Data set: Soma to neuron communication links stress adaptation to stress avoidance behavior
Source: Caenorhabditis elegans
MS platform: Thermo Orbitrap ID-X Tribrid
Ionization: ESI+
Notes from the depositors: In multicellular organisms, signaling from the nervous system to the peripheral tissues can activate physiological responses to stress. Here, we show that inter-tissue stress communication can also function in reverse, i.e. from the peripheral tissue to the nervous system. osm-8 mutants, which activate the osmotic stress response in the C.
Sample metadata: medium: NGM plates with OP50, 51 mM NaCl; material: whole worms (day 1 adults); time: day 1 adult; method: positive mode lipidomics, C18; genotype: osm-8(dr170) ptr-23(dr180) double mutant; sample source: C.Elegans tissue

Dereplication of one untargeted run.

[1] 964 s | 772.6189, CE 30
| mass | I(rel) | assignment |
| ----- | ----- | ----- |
| 184.0732 | 100 | C5H15NO4P+ |
| 631.5655 | 21 | C41H75O4+ (loss of C3H12NO3P) |
| 86.0963 | 3 |  |
| 632.5675 | 2 |  |
| 95.0854 | 2 |  |
[M+H]+ of PC O-36:2, C44H86NO7P.

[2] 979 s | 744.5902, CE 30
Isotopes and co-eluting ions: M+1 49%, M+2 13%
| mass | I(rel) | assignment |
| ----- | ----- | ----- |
| 603.5705 | 100 | C40H75O3+ (loss of C2H8NO4P) |
| 97.1009 | 48 | C7H13+ |
| 83.0854 | 44 | C6H11+ |
| 111.1165 | 26 | C8H15+ |
| 604.5737 | 11 |  |
| 85.1010 | 10 | C6H13+ |
| 308.2945 | 10 | C20H38NO+ |
| 95.0852 | 10 | C7H11+ |
| 125.1322 | 10 | C9H17+ |
| 81.0697 | 9 | C6H9+ |
Tentative composition C42H83NO7P+.

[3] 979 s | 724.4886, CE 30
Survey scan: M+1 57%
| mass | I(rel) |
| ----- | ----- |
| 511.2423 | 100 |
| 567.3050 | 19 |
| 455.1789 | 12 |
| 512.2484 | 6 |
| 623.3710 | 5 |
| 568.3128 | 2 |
No annotation.

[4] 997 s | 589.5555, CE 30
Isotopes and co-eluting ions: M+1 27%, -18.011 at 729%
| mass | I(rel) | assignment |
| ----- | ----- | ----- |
| 307.2992 | 100 | C21H39O+ |
| 95.0853 | 85 | C7H11+ |
| 81.0698 | 58 | C6H9+ |
| 121.1008 | 53 | C9H13+ |
| 83.0853 | 52 | C6H11+ |
| 109.1009 | 51 | C8H13+ |
| 69.0697 | 48 | C5H9+ |
| 135.1166 | 48 | C10H15+ |
| 97.1010 | 45 | C7H13+ |
| 97.0646 | 40 | C6H9O+ |
Tentative composition C39H73O3+.

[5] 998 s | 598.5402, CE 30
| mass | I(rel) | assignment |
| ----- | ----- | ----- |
| 74.0964 | 100 |  |
| 325.2729 | 82 | C20H37O3+ |
| 313.2731 | 62 | C19H37O3+ |
| 563.5073 | 33 |  |
| 88.1122 | 33 |  |
| 411.9052 | 33 |  |
| 230.2805 | 27 |  |
The ion is C36H72NO5+. Class: Glycerolipids.

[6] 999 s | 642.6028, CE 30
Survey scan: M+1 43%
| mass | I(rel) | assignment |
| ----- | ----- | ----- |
| 624.5920 | 100 | C39H78NO4+ (loss of H2O) |
| 268.2631 | 95 | C17H34NO+ |
| 286.2737 | 41 | C17H36NO2+ |
| 250.2527 | 39 | C17H32N+ |
| 606.5809 | 30 | C39H76NO3+ (loss of 2 H2O) |
| 251.2359 | 18 | C17H31O+ |
| 238.2528 | 10 | C16H32N+ |
| 356.3521 | 8 | C22H46NO2+ |
| 625.5952 | 7 |  |
| 588.5701 | 6 | C39H74NO2+ (loss of 3 H2O) |
The ion is C39H80NO5+. Class: Sphingolipids.

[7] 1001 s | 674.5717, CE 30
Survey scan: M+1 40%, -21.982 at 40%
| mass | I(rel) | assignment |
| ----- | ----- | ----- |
| 353.3047 | 100 | C22H41O3+ |
| 355.3201 | 28 | C22H43O3+ |
| 95.0854 | 25 | C7H11+ |
| 361.2724 | 22 | C23H37O3+ |
| 203.1788 | 20 | C15H23+ |
| 81.0701 | 18 | C6H9+ |
| 287.2377 | 16 |  |
| 119.0863 | 15 | C9H11+ |
| 269.2275 | 15 |  |
| 109.1009 | 14 | C8H13+ |
The ion is C42H76NO5+. Class: Glycerolipids.

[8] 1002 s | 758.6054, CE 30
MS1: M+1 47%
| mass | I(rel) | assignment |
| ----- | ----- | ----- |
| 617.5865 | 100 | C41H77O3+ (loss of C2H8NO4P) |
| 97.1010 | 52 | C7H13+ |
| 83.0854 | 38 | C6H11+ |
| 111.1166 | 35 | C8H15+ |
| 95.0853 | 15 | C7H11+ |
| 109.1008 | 12 | C8H13+ |
| 85.1010 | 12 | C6H13+ |
| 308.2949 | 11 | C20H38NO+ |
| 618.5892 | 11 |  |
| 125.1321 | 9 | C9H17+ |
[M+H]+ of PE O-38:2, C43H84NO7P.

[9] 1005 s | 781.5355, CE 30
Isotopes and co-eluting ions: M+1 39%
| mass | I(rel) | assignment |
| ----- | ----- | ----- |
| 176.9918 | 100 | C3H7NaO5P+ |
| 250.2533 | 49 |  |
| 118.1228 | 22 |  |
| 164.0085 | 17 | C6H5NaO4+• |
| 627.5310 | 16 | C39H72NaO4+ (loss of C3H7O5P) |
| 120.9657 | 12 |  |
| 238.2526 | 12 |  |
| 605.5585 | 10 |  |
| 602.5993 | 6 |  |
| 738.5530 | 6 |  |
The ion is C42H79NaO9P+. Another ion of the same compound would help confirm this.

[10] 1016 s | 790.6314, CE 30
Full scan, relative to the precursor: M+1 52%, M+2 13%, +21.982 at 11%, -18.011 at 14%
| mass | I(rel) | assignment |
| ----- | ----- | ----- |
| 184.0732 | 100 | C5H15NO4P+ |
| 86.0964 | 3 |  |
| 185.0751 | 3 |  |
phosphatidylcholine; PC 36:0; C44H88NO8P; [M+H]+. Sum composition; the individual chains are not resolved.

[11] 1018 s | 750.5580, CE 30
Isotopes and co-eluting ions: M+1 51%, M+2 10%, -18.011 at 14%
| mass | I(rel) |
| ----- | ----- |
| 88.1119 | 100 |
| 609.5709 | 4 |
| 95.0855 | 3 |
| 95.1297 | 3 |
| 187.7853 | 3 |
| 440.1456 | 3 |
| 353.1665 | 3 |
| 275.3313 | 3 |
Unassigned.

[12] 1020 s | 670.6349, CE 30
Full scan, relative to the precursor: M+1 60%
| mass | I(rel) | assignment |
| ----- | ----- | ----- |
| 652.6241 | 100 | C41H82NO4+ (loss of H2O) |
| 268.2633 | 90 | C17H34NO+ |
| 286.2739 | 40 | C17H36NO2+ |
| 250.2530 | 36 | C17H32N+ |
| 634.6187 | 32 |  |
| 238.2531 | 12 | C16H32N+ |
| 251.2354 | 8 |  |
| 384.3857 | 7 |  |
| 272.1237 | 7 |  |
| 470.1288 | 7 |  |
The ion is C41H84NO5+.

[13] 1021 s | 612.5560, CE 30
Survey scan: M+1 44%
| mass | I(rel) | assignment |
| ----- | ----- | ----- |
| 313.2743 | 100 |  |
| 577.5179 | 86 | C37H69O4+ (loss of H2O + NH3) |
| 339.2896 | 67 | C21H39O3+ |
| 299.2568 | 48 | C18H35O3+ |
| 327.2880 | 35 | C20H39O3+ |
| 353.3046 | 30 | C22H41O3+ |
| 325.2745 | 28 |  |
| 95.0857 | 21 | C7H11+ |
| 109.1011 | 19 | C8H13+ |
| 83.0854 | 12 | C6H11+ |
diacylglycerol; DG 34:1; C37H70O5; [M+NH4]+.

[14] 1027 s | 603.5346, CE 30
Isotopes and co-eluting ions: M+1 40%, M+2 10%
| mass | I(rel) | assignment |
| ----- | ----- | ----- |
| 603.5356 | 100 | C39H71O4+ (precursor) |
| 95.0852 | 49 | C7H11+ |
| 83.0854 | 37 | C6H11+ |
| 97.1008 | 37 | C7H13+ |
| 109.1008 | 34 | C8H13+ |
| 81.0696 | 32 | C6H9+ |
| 135.1162 | 31 | C10H15+ |
| 69.0699 | 25 | C5H9+ |
| 121.1014 | 22 | C9H13+ |
| 265.2535 | 19 |  |
Ion C39H71O4+, likely [M+H-H2O]+ of C39H72O5; structure open. Class: Glycerolipids.

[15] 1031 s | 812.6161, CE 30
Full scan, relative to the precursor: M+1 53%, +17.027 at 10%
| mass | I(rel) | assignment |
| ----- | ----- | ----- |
| 671.5975 | 100 | C44H79O4+ (loss of C2H8NO4P) |
| 88.1119 | 64 | C5H14N+ |
| 672.5995 | 9 |  |
| 95.0855 | 6 | C7H11+ |
| 109.1013 | 6 | C8H13+ |
| 184.0737 | 5 | C5H15NO4P+ |
| 97.1013 | 5 | C7H13+ |
| 93.0699 | 4 | C7H9+ |
| 671.7448 | 4 |  |
| 123.1169 | 4 |  |
The ion is C46H87NO8P+. Class: Glycerophospholipids.

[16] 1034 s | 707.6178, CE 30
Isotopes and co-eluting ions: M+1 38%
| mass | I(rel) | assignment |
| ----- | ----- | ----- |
| 113.0595 | 100 | C6H9O2+ |
| 517.5344 | 87 | C36H69O+ (loss of C8H14O5) |
| 97.1009 | 54 | C7H13+ |
| 95.0489 | 44 | C6H7O+ |
| 83.0856 | 43 | C6H11+ |
| 551.3296 | 42 |  |
| 95.0856 | 41 | C7H11+ |
| 495.2676 | 39 |  |
| 689.6052 | 37 | C44H81O5+ (loss of H2O) |
| 499.5231 | 35 | C36H67+ |
The ion is C44H83O6+.

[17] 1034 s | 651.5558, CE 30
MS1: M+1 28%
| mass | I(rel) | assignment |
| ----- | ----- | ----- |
| 111.0438 | 100 | C6H7O2+ |
| 95.0853 | 16 | C7H11+ |
| 85.1009 | 13 | C6H13+ |
| 81.0699 | 11 | C6H9+ |
| 71.0857 | 11 | C5H11+ |
| 109.1013 | 10 | C8H13+ |
| 81.0333 | 9 | C5H5O+ |
| 83.0854 | 8 | C6H11+ |
| 97.1011 | 7 | C7H13+ |
| 83.0489 | 7 | C5H7O+ |
The ion is C40H75O6+.

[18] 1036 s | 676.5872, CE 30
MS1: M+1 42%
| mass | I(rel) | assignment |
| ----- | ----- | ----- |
| 353.3068 | 100 | C25H39N+• |
| 363.2882 | 71 | C23H39O3+ |
| 641.5513 | 27 |  |
| 81.0700 | 20 | C6H9+ |
| 289.2530 | 20 | C20H33O+ |
| 95.0853 | 17 | C7H11+ |
| 184.0732 | 14 | C9H12O4+• |
| 306.7162 | 14 |  |
| 634.3838 | 13 |  |
| 109.1012 | 13 | C8H13+ |
The ion is C42H78NO5+. Class: Glycerolipids.

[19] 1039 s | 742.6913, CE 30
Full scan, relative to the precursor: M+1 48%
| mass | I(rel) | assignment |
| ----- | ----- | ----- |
| 113.0594 | 100 | C6H9O2+ |
| 173.0805 | 44 | C8H13O4+ |
| 83.0490 | 20 | C5H7O+ |
| 85.0646 | 17 | C5H9O+ |
| 95.0488 | 10 | C6H7O+ |
| 421.3281 | 4 |  |
| 517.5351 | 3 |  |
| 114.0630 | 3 |  |
| 389.3632 | 2 |  |
| 85.1010 | 2 |  |
C45H92NO6+ fits the precursor and fragments; [M+NH4]+ of C45H88O6. Structure not assigned.

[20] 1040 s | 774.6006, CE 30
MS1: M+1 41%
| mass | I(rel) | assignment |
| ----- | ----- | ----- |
| 633.5816 | 100 | C41H77O4+ (loss of C2H8NO4P) |
| 634.5859 | 12 |  |
| 95.0854 | 8 | C7H11+ |
| 109.1009 | 6 | C8H13+ |
| 184.0735 | 6 | C5H15NO4P+ |
| 97.1011 | 5 | C7H13+ |
| 83.0855 | 5 | C6H11+ |
| 123.1168 | 4 |  |
| 135.1170 | 3 |  |
| 111.1168 | 3 |  |
The ion is C43H85NO8P+. Class: Glycerophospholipids.

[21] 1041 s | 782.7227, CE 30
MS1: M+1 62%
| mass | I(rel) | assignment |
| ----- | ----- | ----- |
| 88.1120 | 100 | C5H14N+ |
| 184.0743 | 27 |  |
| 358.0447 | 11 |  |
| 408.3256 | 10 |  |
The ion is C48H96NO6+.

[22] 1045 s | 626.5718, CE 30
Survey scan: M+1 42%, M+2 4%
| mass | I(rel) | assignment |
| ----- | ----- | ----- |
| 327.2879 | 100 | C20H39O3+ |
| 339.2897 | 97 | C21H39O3+ |
| 591.5387 | 55 |  |
| 97.1007 | 12 | C7H13+ |
| 608.5959 | 10 |  |
| 623.4756 | 10 |  |
| 300.2570 | 9 |  |
| 95.0855 | 9 | C7H11+ |
Ion C38H76NO5+, likely [M+NH4]+ of C38H72O5; structure open. Class: Glycerolipids.

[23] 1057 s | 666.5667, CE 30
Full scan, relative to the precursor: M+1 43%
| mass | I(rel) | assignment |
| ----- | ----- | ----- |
| 409.3311 | 100 | C25H45O4+ |
| 381.2998 | 68 | C23H41O4+ |
| 547.4719 | 52 | C35H63O4+ (loss of C5H13NO2) |
| 85.0647 | 23 | C5H9O+ |
| 135.1167 | 15 | C10H15+ |
| 121.1009 | 13 | C9H13+ |
| 95.0853 | 12 | C7H11+ |
| 81.0698 | 10 | C6H9+ |
| 83.0854 | 10 | C6H11+ |
| 109.1010 | 9 | C8H13+ |
Ion C40H76NO6+, likely [M+NH4]+ of C40H72O6; structure open. Class: Glycerolipids.

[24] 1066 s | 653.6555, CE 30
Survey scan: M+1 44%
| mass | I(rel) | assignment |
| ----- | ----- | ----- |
| 250.2525 | 100 | C17H32N+ |
| 339.2880 | 24 | C21H39O3+ |
| 353.3054 | 23 | C22H41O3+ |
| 354.3101 | 22 |  |
| 618.5562 | 20 |  |
| 340.2936 | 20 |  |
| 268.2642 | 18 |  |
| 590.5919 | 17 |  |
| 238.2540 | 13 |  |
| 88.1120 | 12 | C5H14N+ |
Ion C41H85N2O3+, likely [M+NH4]+ of C41H81NO3; structure open.

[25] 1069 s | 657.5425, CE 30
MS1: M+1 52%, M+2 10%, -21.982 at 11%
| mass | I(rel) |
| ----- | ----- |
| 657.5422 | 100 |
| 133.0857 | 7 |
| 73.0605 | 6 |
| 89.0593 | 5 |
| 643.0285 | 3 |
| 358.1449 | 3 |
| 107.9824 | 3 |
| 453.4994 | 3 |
Tentative composition C40H74NaO5+.

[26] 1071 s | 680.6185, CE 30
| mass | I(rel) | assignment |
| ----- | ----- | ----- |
| 381.3003 | 100 | C23H41O4+ |
| 603.5383 | 17 |  |
| 495.2644 | 16 |  |
| 551.3284 | 10 |  |
| 265.2526 | 10 | C18H33O+ |
| 81.0693 | 9 | C6H9+ |
| 608.5010 | 8 |  |
| 109.1006 | 8 | C8H13+ |
| 95.0861 | 8 | C7H11+ |
Tentative composition C42H82NO5+.

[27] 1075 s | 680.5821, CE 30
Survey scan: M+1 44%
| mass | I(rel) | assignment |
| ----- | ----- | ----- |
| 395.3157 | 100 | C24H43O4+ |
| 561.4874 | 68 | C36H65O4+ (loss of C5H13NO2) |
| 409.3316 | 64 | C25H45O4+ |
| 85.0648 | 26 | C5H9O+ |
| 423.3464 | 25 | C26H47O4+ |
| 381.3017 | 22 |  |
| 135.1169 | 16 | C10H15+ |
| 95.0854 | 16 | C7H11+ |
| 121.1010 | 14 | C9H13+ |
| 81.0699 | 14 | C6H9+ |
Ion C41H78NO6+, likely [M+NH4]+ of C41H74O6; structure open. Class: Glycerolipids.

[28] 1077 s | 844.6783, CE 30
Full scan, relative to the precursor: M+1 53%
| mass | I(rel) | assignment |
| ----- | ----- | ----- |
| 184.0732 | 100 | C5H15NO4P+ |
Ion C48H95NO8P+, likely [M+H]+ of C48H94NO8P; structure open. Class: Glycerophospholipids.

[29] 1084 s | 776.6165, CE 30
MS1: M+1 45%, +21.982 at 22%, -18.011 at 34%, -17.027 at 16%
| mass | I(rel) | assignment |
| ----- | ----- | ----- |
| 635.5974 | 100 | C41H79O4+ (loss of C2H8NO4P) |
| 88.1121 | 77 | C5H14N+ |
| 184.0741 | 75 |  |
| 758.5929 | 40 |  |
| 81.9807 | 26 |  |
The ion is C43H87NO8P+. Class: Glycerophospholipids.

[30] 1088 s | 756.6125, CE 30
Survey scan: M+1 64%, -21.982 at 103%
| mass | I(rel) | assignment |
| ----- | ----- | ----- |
| 437.3641 | 100 | C30H47NO+• |
| 201.1638 | 37 | C15H21+ |
| 159.1017 | 32 | C8H15O3+ |
| 85.0649 | 24 | C5H9O+ |
| 95.0857 | 23 | C7H11+ |
| 131.0858 | 22 | C10H11+ |
| 119.0855 | 20 | C9H11+ |
| 121.1014 | 17 | C9H13+ |
| 443.3154 | 17 | C28H43O4+ |
| 81.0701 | 16 | C6H9+ |
The ion is C47H82NO6+. Class: Glycerolipids.

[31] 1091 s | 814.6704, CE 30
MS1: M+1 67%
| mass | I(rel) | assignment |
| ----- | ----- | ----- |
| 184.0731 | 100 | C5H15NO4P+ |
| 88.1121 | 26 | C5H14N+ |
| 465.6570 | 8 |  |
| 279.9009 | 7 |  |
| 150.8209 | 7 |  |
| 142.0275 | 7 |  |
Formula only (level 4): ion C47H93NO7P+; adduct uncertain.

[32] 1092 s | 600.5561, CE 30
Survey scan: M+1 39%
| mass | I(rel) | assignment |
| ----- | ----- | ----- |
| 113.0595 | 100 | C6H9O2+ |
| 173.0807 | 41 | C8H13O4+ |
| 83.0490 | 20 | C5H7O+ |
| 85.0647 | 12 | C5H9O+ |
| 133.0857 | 10 |  |
| 89.0595 | 9 |  |
| 112.0755 | 4 |  |
| 95.0489 | 4 |  |
| 88.1119 | 3 |  |
| 177.1120 | 3 |  |
Tentative composition C36H74NO5+.

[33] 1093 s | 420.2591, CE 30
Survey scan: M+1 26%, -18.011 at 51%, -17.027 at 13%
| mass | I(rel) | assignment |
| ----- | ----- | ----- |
| 88.1118 | 100 | C5H14N+ |
| 102.1275 | 56 | C6H16N+ |
| 74.0960 | 42 | C4H12N+ |
| 123.0799 | 24 | C8H11O+ |
The ion is C20H38NO8+.

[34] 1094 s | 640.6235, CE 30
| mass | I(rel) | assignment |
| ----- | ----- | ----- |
| 622.6138 | 100 | C40H80NO3+ (loss of H2O) |
| 605.5528 | 37 |  |
| 339.2893 | 24 | C21H39O3+ |
| 88.1121 | 23 | C5H14N+ |
| 270.2805 | 21 |  |
| 341.3018 | 15 |  |
| 252.2703 | 15 |  |
| 82.8677 | 10 |  |
| 81.0697 | 9 | C6H9+ |
| 361.2080 | 9 |  |
Ion C40H82NO4+, likely [M+H]+ of C40H81NO4; structure open. Class: Sphingolipids.

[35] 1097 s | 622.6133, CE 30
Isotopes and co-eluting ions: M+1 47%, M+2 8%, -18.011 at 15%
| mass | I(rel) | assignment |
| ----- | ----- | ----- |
| 250.2527 | 100 | C17H32N+ |
| 268.2632 | 16 | C17H34NO+ |
| 238.2525 | 10 | C16H32N+ |
| 604.5998 | 5 |  |
| 251.2567 | 2 |  |
| 586.5844 | 2 |  |
The ion is C40H80NO3+. Class: Sphingolipids.

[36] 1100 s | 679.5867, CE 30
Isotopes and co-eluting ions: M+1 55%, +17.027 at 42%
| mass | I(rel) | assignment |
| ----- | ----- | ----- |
| 111.0440 | 100 | C6H7O2+ |
| 95.0854 | 15 | C7H11+ |
| 85.1011 | 14 | C6H13+ |
| 81.0696 | 11 | C6H9+ |
| 109.1012 | 10 | C8H13+ |
| 97.1014 | 10 | C7H13+ |
| 83.0489 | 10 | C5H7O+ |
| 81.0336 | 10 | C5H5O+ |
| 377.3055 | 9 |  |
| 395.3178 | 7 |  |
Tentative composition C42H79O6+.
Structure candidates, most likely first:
  0.18 CCCCCCCCCCCCCCCCCC(=O)OC1COC2C(OC(=O)CCCCCCCCCCCCCCCCC)COC12 as [M+H]+
  0.07 CCCCCCCCCCCCCCCCCC(=O)OCC1OCC(O)C(OC(=O)CCCCCCCCCCCCCCCCC)C1O as [M+H-H2O]+
  0.05 CCCCCCCCCCCCCCCCCC(=O)OC(CO)C1OCC(O)C1OC(=O)CCCCCCCCCCCCCCCCC as [M+H-H2O]+
  0.04 CC(C)CCCCCCCCCCCCCCC(=O)OC(CO)C1OCC(O)C1OC(=O)CCCCCCCCCCCCCCC(C)C as [M+H-H2O]+
  0.66 none of these

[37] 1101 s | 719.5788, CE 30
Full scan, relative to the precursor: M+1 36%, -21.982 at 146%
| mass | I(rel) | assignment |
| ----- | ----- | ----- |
| 421.3312 | 100 | C26H45O4+ |
| 423.3467 | 85 | C26H47O4+ |
| 601.5186 | 63 | C39H69O4+ (loss of C3H11NaO3) |
| 85.0647 | 27 | C5H9O+ |
| 95.0855 | 21 | C7H11+ |
| 81.0700 | 17 | C6H9+ |
| 109.1009 | 16 | C8H13+ |
| 263.2357 | 14 | C18H31O+ |
| 121.1007 | 10 | C9H13+ |
| 602.5239 | 9 |  |
Ion C42H80NaO7+, likely [M+Na]+ of C42H80O7; structure open. Another ion of the same compound would help confirm this.

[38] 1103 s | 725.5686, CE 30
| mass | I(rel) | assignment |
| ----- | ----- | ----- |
| 725.5693 | 100 | C44H78NaO6+ (precursor) |
| 113.0594 | 70 | C6H9O2+ |
| 173.0811 | 28 | C8H13O4+ |
| 83.0492 | 18 | C5H7O+ |
| 601.5197 | 12 | C39H69O4+ (loss of C5H9NaO2) |
| 85.0649 | 10 | C5H9O+ |
| 623.5001 | 10 | C39H68NaO4+ (loss of C5H10O2) |
| 445.3287 | 8 | C26H46NaO4+ |
| 421.3307 | 7 | C26H45O4+ |
| 448.3113 | 6 |  |
Tentative composition C44H78NaO6+.
